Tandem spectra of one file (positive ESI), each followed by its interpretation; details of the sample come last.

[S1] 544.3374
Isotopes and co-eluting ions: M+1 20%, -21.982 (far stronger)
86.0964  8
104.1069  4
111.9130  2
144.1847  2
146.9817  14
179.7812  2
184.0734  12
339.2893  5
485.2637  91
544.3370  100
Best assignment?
Ion C26H52NNaO7P+, likely [M+Na]+ of C26H52NO7P; structure open. Elutes at 4.6 min. Collision energy 23.
Peaks: 86.0964 C5H12N+; 104.1069 C5H14NO+; 146.9817 C2H5NaO4P+; 339.2893 C21H39O3+; 485.2637 C23H43NaO7P+ (loss of C3H9N); 544.3370 precursor

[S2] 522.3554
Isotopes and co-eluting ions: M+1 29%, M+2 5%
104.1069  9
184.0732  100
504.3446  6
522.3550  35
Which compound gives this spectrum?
Composition C26H53NO7P+; not identified further. Elutes at 4.7 min. Collision energy 23.
Peaks: 104.1069 C5H14NO+; 184.0732 C5H15NO4P+; 504.3446 C26H51NO6P+ (loss of H2O); 522.3550 precursor

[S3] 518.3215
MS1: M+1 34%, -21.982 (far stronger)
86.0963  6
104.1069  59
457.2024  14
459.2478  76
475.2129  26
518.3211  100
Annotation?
Lipid LPC 16:0 (C24H50NO7P, [M+Na]+); chains and positions are not fixed. Elutes at 4.7 min. Collision energy 23.
Peaks: 86.0963 C5H12N+; 104.1069 C5H14NO+; 459.2478 C21H41NaO7P+ (loss of C3H9N); 518.3211 precursor

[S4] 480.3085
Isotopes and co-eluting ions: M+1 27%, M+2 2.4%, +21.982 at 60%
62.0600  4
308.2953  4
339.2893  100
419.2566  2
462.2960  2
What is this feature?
LPE 18:1, C23H46NO7P, [M+H]+; lysophosphatidylethanolamine by its class-specific fragments. Double-bond position and branching are not determined. Elutes at 4.7 min. Collision energy 23.
Peaks: 62.0600 C2H8NO+; 339.2893 C21H39O3+

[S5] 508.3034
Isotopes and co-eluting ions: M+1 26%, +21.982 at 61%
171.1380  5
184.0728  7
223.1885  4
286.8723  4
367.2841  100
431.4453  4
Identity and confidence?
Composition C24H47NO8P+; not identified further. Elutes at 4.7 min. Collision energy 23.
Peaks: 171.1380 C10H19O2+; 184.0728 C5H15NO4P+; 367.2841 C22H39O4+

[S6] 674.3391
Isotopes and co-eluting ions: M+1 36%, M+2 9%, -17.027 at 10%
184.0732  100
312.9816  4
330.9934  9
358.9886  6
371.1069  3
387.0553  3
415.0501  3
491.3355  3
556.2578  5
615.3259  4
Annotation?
Best formula C33H46F2N7O4P as [M+H]+; not identified further. Elutes at 4.7 min. Collision energy 23.
Peaks: 556.2578 C27H36FN7O3P+

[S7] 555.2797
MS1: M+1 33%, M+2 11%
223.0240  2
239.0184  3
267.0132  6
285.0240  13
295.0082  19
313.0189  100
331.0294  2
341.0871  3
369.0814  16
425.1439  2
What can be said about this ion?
Best ion formula, uncertain: C28H43O11+. Elutes at 4.8 min. Collision energy 23.
Peaks: 267.0132 C11H7O8+; 285.0240 C11H9O9+; 295.0082 C12H7O9+; 313.0189 C12H9O10+; 369.0814 C16H17O10+

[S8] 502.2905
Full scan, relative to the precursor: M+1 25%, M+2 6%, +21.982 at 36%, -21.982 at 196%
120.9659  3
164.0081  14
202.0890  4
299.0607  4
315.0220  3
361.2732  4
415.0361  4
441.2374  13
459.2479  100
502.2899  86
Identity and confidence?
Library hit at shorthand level: LPE 18:1 | C23H46NO7P | [M+Na]+. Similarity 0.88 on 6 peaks. Elutes at 4.8 min. Collision energy 23.
Peaks: 164.0081 C2H8NNaO4P+; 441.2374 C21H39NaO6P+ (loss of C2H7NO); 459.2479 C21H41NaO7P+ (loss of C2H5N); 502.2899 precursor

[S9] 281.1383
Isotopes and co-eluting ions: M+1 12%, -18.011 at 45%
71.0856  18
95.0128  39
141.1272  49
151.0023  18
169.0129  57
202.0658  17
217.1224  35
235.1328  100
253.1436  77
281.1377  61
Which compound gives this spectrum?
Composition C15H21O5+; not identified further. Elutes at 4.8 min. Collision energy 23.
Peaks: 71.0856 C5H11+; 95.0128 C5H3O2+; 141.1272 C9H17O+; 169.0129 C7H5O5+; 217.1224 C14H17O2+ (loss of CH2O2 + H2O); 235.1328 C14H19O3+ (loss of CH2O2); 253.1436 C14H21O4+ (loss of CO); 281.1377 precursor

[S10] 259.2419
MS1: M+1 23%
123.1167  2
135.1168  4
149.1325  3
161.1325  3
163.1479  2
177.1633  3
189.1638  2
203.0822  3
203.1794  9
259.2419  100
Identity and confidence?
Composition C19H31+; not identified further. Elutes at 4.9 min. Collision energy 23.
Peaks: 123.1167 C9H15+; 135.1168 C10H15+; 149.1325 C11H17+; 161.1325 C12H17+ (loss of C7H14); 163.1479 C12H19+ (loss of C7H12); 177.1633 C13H21+ (loss of C6H10); 189.1638 C14H21+ (loss of C5H10); 203.1794 C15H23+ (loss of C4H8); 259.2419 precursor

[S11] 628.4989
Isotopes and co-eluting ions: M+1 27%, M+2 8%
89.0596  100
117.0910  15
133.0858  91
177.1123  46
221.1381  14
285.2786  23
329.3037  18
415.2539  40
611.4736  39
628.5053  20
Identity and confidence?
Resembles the [M+NH4]+ spectrum of Polidocanol (CCCCCCCCCCCCOCCOCCOCCOCCOCCOCCOCCOCCOCCO, m/z 600.4681); the precursor differs by +C2H4. So [M+NH4]+ of C32H66O10. Treat the relationship as a lead only. Elutes at 5.0 min. Collision energy 23.
Peaks: 89.0596 C4H9O2+; 117.0910 C6H13O2+; 133.0858 C6H13O3+; 177.1123 C8H17O4+; 221.1381 C10H21O5+; 285.2786 C18H37O2+; 415.2539 C18H39O10+; 611.4736 C32H67O10+ (loss of NH3); 628.5053 precursor

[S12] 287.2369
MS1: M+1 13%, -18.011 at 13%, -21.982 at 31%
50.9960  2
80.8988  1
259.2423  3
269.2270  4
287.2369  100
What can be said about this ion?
Composition C20H31O+; not identified further. Elutes at 5.0 min. Collision energy 23.
Peaks: 259.2423 C19H31+ (loss of CO); 269.2270 C20H29+ (loss of H2O); 287.2369 precursor

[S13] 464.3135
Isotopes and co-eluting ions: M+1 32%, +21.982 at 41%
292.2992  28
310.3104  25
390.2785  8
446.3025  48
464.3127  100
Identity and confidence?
Lipid LPE O-18:2 (C23H46NO6P, [M+H]+); chains and positions are not fixed. Elutes at 5.0 min. Collision energy 23.
Peaks: 292.2992 C20H38N+; 310.3104 C20H40NO+; 446.3025 C23H45NO5P+ (loss of H2O); 464.3127 precursor

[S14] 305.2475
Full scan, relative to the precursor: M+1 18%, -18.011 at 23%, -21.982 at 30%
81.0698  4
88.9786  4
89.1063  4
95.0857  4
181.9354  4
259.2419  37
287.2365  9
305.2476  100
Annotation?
Composition C20H33O2+; not identified further. Elutes at 5.0 min. Collision energy 23.
Peaks: 81.0698 C6H9+; 95.0857 C7H11+; 259.2419 C19H31+ (loss of CH2O2); 287.2365 C20H31O+ (loss of H2O); 305.2476 precursor

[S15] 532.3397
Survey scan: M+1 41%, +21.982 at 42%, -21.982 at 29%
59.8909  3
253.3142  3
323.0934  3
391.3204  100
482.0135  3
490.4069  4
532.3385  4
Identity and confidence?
Fragments are those of a lysophosphatidylethanolamine. Mass fits LPE 22:3, C27H50NO7P, as [M+H]+. Double-bond position and branching are not determined. Elutes at 5.0 min. Collision energy 23.
Peaks: 391.3204 C25H43O3+; 532.3385 precursor

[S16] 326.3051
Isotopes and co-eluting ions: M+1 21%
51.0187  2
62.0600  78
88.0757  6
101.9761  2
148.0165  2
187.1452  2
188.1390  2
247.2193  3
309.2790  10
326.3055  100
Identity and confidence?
Fragments are those of a N-acylethanolamine. Mass fits NAE 18:1, C20H39NO2, as [M+H]+. Elutes at 5.1 min. Collision energy 23.
Peaks: 62.0600 C2H8NO+; 88.0757 C4H10NO+; 309.2790 C20H37O2+ (loss of NH3); 326.3055 precursor

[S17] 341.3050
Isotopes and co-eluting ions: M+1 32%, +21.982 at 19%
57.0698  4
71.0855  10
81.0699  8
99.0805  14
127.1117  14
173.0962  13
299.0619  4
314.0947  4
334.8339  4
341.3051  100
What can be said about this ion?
Composition C21H41O3+; not identified further. Elutes at 5.1 min. Collision energy 23.
Peaks: 57.0698 C4H9+; 71.0855 C5H11+; 81.0699 C6H9+; 99.0805 C6H11O+; 127.1117 C8H15O+; 341.3051 precursor

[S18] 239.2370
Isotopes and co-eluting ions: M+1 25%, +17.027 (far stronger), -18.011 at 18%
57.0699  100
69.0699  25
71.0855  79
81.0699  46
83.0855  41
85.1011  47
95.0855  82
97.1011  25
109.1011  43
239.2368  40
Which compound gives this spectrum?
Composition C16H31O+; not identified further. May be an in-source fragment. Elutes at 5.2 min. Collision energy 23.
Peaks: 57.0699 C4H9+; 69.0699 C5H9+; 71.0855 C5H11+; 81.0699 C6H9+; 83.0855 C6H11+; 85.1011 C6H13+; 95.0855 C7H11+; 97.1011 C7H13+; 109.1011 C8H13+; 239.2368 precursor

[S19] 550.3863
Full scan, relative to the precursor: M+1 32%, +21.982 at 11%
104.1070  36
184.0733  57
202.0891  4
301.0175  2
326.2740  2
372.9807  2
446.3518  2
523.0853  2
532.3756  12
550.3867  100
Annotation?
[M+H]+ of LPC 20:1, C28H56NO7P (rule-based lipid annotation). Elutes at 5.2 min. Collision energy 23.
Peaks: 104.1070 C5H14NO+; 184.0733 C5H15NO4P+; 532.3756 C28H55NO6P+ (loss of H2O); 550.3867 precursor

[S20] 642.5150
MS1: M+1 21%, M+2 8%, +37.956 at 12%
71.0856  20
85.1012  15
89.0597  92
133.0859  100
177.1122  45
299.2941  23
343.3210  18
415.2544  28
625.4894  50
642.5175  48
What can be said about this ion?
Ion C33H72NO10+, likely [M+NH4]+ of C33H68O10; structure open. Elutes at 5.2 min. Collision energy 23.
Structure candidates for C33H68O10 [M+NH4]+, most likely first: CCCCCCCCCCCCCCCOCCOCCOCCOCCOCCOCCOCCOCCOCCO: 0.51; none of these: 0.49
Peaks: 71.0856 C5H11+; 85.1012 C6H13+; 89.0597 C4H9O2+; 133.0859 C6H13O3+; 177.1122 C8H17O4+; 299.2941 C19H39O2+; 343.3210 C21H43O3+; 415.2544 C18H39O10+; 625.4894 C33H69O10+ (loss of NH3); 642.5175 precursor

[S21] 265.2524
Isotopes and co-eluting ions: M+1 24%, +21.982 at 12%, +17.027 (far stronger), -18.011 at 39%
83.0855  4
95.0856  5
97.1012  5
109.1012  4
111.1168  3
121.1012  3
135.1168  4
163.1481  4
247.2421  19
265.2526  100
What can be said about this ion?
Composition C18H33O+; not identified further. Elutes at 5.2 min. Collision energy 23.
Peaks: 83.0855 C6H11+; 95.0856 C7H11+; 97.1012 C7H13+; 109.1012 C8H13+; 111.1168 C8H15+; 121.1012 C9H13+; 135.1168 C10H15+; 163.1481 C12H19+; 247.2421 C18H31+ (loss of H2O); 265.2526 precursor

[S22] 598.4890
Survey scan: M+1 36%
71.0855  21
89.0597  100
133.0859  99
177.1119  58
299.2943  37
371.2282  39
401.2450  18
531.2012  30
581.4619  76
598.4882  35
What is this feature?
Ion C31H68NO9+, likely [M+NH4]+ of C31H64O9; structure open. Class: Organooxygen compounds. Elutes at 5.2 min. Collision energy 23.
Structure candidates for C31H64O9 [M+NH4]+, most likely first: CCCCCCCCCCCCCCCOCCOCCOCCOCCOCCOCCOCCOCCO: 0.44; none of these: 0.56
Peaks: 71.0855 C5H11+; 299.2943 C19H39O2+; 371.2282 C16H35O9+; 581.4619 C31H65O9+ (loss of NH3); 598.4882 precursor

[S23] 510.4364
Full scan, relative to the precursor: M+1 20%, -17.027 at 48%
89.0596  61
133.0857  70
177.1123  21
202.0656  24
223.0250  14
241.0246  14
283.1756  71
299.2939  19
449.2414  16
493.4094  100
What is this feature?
Ion C27H60NO7+, likely [M+NH4]+ of C27H56O7; structure open. Elutes at 5.3 min. Collision energy 23.
Structure candidates for C27H56O7 [M+NH4]+, most likely first: CCCCCCCCCCCCCCCOCCOCCOCCOCCOCCOCCO: 0.51; none of these: 0.49
Peaks: 283.1756 C12H27O7+; 493.4094 C27H57O7+ (loss of NH3)

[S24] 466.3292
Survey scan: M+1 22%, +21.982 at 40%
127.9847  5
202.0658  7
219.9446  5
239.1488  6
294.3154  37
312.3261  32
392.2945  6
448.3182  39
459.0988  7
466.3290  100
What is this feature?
Ion C23H49NO6P+, likely [M+H]+ of C23H48NO6P; structure open. Class: Glycerophospholipids. Elutes at 5.4 min. Collision energy 23.
Peaks: 294.3154 C20H40N+; 312.3261 C20H42NO+; 448.3182 C23H47NO5P+ (loss of H2O); 466.3290 precursor

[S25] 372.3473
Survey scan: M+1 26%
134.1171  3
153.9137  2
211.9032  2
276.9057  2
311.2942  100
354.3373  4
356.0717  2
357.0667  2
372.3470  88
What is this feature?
Composition C22H46NO3+; not identified further. Class: Fatty Acyls. Elutes at 5.4 min. Collision energy 23.
Peaks: 311.2942 C20H39O2+ (loss of C2H7NO); 372.3470 precursor

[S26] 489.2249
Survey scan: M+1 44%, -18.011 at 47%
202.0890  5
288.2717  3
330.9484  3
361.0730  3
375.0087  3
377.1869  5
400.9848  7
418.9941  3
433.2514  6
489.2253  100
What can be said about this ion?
Unknown. Elutes at 5.6 min. Collision energy 23.

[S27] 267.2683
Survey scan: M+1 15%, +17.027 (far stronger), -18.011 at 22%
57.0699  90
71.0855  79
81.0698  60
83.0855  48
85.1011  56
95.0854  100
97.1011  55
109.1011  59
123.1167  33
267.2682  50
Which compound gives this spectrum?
Composition C18H35O+; not identified further. Elutes at 5.6 min. Collision energy 23.
Peaks: 57.0699 C4H9+; 71.0855 C5H11+; 81.0698 C6H9+; 83.0855 C6H11+; 85.1011 C6H13+; 95.0854 C7H11+; 97.1011 C7H13+; 109.1011 C8H13+; 123.1167 C9H15+; 267.2682 precursor

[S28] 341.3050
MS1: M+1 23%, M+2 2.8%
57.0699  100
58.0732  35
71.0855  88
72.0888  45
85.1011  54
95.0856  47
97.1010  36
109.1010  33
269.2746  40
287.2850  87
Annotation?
Composition C21H41O3+; not identified further. Elutes at 5.7 min. Collision energy 23.
Structure candidates for C21H40O3 [M+H]+, most likely first: Glycidyl stearate, CCCCCCCCCCCCCCCCCC(=O)OCC1CO1: 0.15; none of these: 0.85
Peaks: 57.0699 C4H9+; 71.0855 C5H11+; 85.1011 C6H13+; 95.0856 C7H11+; 97.1010 C7H13+; 109.1010 C8H13+

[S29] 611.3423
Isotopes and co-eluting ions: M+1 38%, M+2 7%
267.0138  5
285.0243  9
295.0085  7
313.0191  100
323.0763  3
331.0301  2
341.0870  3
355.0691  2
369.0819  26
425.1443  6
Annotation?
Level 4: C32H50O11 | [M+H]+. Elutes at 5.7 min. Collision energy 23.
Peaks: 267.0138 C11H7O8+; 285.0243 C11H9O9+; 295.0085 C12H7O9+; 313.0191 C12H9O10+; 369.0819 C16H17O10+; 425.1443 C20H25O10+

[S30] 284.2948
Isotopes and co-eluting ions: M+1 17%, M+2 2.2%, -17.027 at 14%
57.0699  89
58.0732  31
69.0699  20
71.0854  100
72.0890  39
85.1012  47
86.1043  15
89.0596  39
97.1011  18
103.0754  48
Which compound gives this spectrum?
Composition C18H38NO+; not identified further. Elutes at 5.7 min. Collision energy 23.
Peaks: 57.0699 C4H9+; 69.0699 C5H9+; 71.0854 C5H11+; 85.1012 C6H13+; 97.1011 C7H13+

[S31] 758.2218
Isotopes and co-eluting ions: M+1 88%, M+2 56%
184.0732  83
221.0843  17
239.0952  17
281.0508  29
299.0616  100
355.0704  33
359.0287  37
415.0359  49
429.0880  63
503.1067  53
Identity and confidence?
No confident match or formula. Elutes at 5.7 min. Collision energy 23.

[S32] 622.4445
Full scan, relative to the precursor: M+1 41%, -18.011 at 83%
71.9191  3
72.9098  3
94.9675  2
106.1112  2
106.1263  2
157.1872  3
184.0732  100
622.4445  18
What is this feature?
Fragments are those of a phosphatidylcholine. Mass fits PC 24:0, C32H64NO8P, as [M+H]+. Only the total of carbons and double bonds is known. Elutes at 5.8 min. Collision energy 23.
Peaks: 184.0732 C5H15NO4P+; 622.4445 precursor

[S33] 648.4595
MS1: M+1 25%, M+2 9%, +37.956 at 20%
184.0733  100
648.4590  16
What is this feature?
Level 3: PC 26:1 | C34H66NO8P | [M+H]+. Elutes at 5.8 min. Collision energy 23.
Peaks: 184.0733 C5H15NO4P+; 648.4590 precursor

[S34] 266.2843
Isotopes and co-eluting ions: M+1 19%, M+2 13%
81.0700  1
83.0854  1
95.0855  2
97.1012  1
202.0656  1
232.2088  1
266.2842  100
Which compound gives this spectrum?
Composition C18H36N+; not identified further. Elutes at 5.9 min. Collision energy 23.
Peaks: 81.0700 C6H9+; 83.0854 C6H11+; 95.0855 C7H11+; 97.1012 C7H13+; 266.2842 precursor

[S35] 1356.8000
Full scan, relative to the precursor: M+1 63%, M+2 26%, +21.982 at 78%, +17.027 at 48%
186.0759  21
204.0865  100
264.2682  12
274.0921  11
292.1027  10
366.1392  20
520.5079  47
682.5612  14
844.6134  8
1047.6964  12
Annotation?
Ion C65H118N3O26+, likely [M+H]+ of C65H117N3O26; structure open. Class: Sphingolipids. Elutes at 5.9 min. Collision energy 23.
Structure candidates for C65H117N3O26 [M+H]+, most likely first: GM2 d18:1/16:0, CCCCCCCCCCCCCC=CC(O)C(COC1OC(CO)C(OC2OC(CO)C(OC3OC(CO)C(O)C(O)C3NC(C)=O)C(OC3(C(=O)O)CC(O)C(NC(C)=O)C(C(O)C(O)CO)O3)C2O)C(O)C1O)NC(=O)CCCCCCCCCCCCCCC: 0.47; GM2 d20:1/14:0, CCCCCCCCCCCCCCCC=CC(O)C(COC1OC(CO)C(OC2OC(CO)C(OC3OC(CO)C(O)C(O)C3NC(C)=O)C(OC3(C(=O)O)CC(O)C(NC(C)=O)C(C(O)C(O)CO)O3)C2O)C(O)C1O)NC(=O)CCCCCCCCCCCCC: 0.04; CCCCCCCCCCCCCC=CC(O)C(COC1OC(CO)C(OC2OC(CO)C(OC3OC(COC4(C(=O)O)CC(O)C(NC(C)=O)C(C(O)C(O)CO)O4)C(O)C(O)C3NC(C)=O)C(O)C2O)C(O)C1O)NC(=O)CCCCCCCCCCCCCCC: 0.04; none of these: 0.45
Peaks: 186.0759 C8H12NO4+; 204.0865 C8H14NO5+; 264.2682 C18H34N+; 274.0921 C11H16NO7+; 292.1027 C11H18NO8+; 366.1392 C14H24NO10+; 844.6134 C46H86NO12+; 1047.6964 C54H99N2O17+

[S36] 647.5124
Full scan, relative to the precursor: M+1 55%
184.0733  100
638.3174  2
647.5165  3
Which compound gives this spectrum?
sphingomyelin; SM 30:1;O2; C35H71N2O6P; [M+H]+. Only the total of carbons and double bonds is known. Elutes at 6.0 min. Collision energy 23.
Peaks: 184.0733 C5H15NO4P+; 647.5165 precursor

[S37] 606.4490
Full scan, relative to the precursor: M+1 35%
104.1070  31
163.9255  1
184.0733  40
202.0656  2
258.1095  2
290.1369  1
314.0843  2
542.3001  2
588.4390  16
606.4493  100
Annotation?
Lipid: LPC 24:1 (C32H64NO7P, [M+H]+). Elutes at 6.0 min. Collision energy 23.
Peaks: 104.1070 C5H14NO+; 184.0733 C5H15NO4P+; 258.1095 C8H21NO6P+; 588.4390 C32H63NO6P+ (loss of H2O); 606.4493 precursor

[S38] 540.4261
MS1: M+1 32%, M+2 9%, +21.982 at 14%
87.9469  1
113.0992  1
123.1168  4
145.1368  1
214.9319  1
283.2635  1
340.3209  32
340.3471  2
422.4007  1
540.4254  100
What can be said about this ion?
Ion C31H58NO6+, likely [M+H]+ of C31H57NO6; structure open. Elutes at 6.0 min. Collision energy 23.
Structure candidates for C31H57NO6 [M+H]+, most likely first: CCCCCCCCCCCCCCCC(=O)OCCN1C(C)(C)CC(OC(=O)CCC(=O)O)CC1(C)C (in silico): 0.22; none of these: 0.78
Peaks: 123.1168 C9H15+; 340.3209 C21H42NO2+; 540.4254 precursor

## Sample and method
Species: Homo sapiens
Mass spectrometer: Thermo Orbitrap Exploris 240
Strain: HFF-hTERT fibroblasts
Time: 72 hours post infection
Material: cultured fibroblast cells
Treatment: mock infection
Sample: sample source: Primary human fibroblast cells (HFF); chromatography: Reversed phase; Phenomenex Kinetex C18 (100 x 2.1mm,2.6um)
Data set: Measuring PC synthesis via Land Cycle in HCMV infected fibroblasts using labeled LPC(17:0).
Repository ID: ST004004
